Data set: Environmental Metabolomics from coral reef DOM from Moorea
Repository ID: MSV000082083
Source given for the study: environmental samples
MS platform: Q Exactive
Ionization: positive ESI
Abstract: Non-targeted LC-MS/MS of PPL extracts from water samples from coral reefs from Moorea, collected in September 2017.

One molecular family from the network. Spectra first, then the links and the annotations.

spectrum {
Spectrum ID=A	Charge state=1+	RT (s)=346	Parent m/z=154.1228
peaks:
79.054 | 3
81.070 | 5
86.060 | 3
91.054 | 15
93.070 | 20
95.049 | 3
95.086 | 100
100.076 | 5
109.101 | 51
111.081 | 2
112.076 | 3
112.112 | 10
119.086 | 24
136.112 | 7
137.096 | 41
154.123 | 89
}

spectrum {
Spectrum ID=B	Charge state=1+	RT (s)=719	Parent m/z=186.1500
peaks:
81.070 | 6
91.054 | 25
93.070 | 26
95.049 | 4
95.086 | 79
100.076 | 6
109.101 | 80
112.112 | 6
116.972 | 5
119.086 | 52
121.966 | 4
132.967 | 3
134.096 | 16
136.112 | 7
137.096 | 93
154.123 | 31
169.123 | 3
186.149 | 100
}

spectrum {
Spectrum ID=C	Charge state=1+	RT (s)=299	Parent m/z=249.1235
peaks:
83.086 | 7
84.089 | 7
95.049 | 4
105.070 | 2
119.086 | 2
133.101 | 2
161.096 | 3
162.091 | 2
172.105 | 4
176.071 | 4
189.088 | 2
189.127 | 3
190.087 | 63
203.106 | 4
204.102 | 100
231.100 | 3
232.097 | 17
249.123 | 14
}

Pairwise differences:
A to B: +32.027, +CH4O
A to C: +95.001, +C4HNO2

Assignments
A: C9H15NO, [M+H]+: Gabapentin-lactam or an isomer (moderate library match). O=C1CC2(CCCCC2)CN1
B: Ion formula C10H20NO2+; adduct and structure open.
C: Likely formula C13H16N2O3 ([M+H]+, ion C13H17N2O3+).
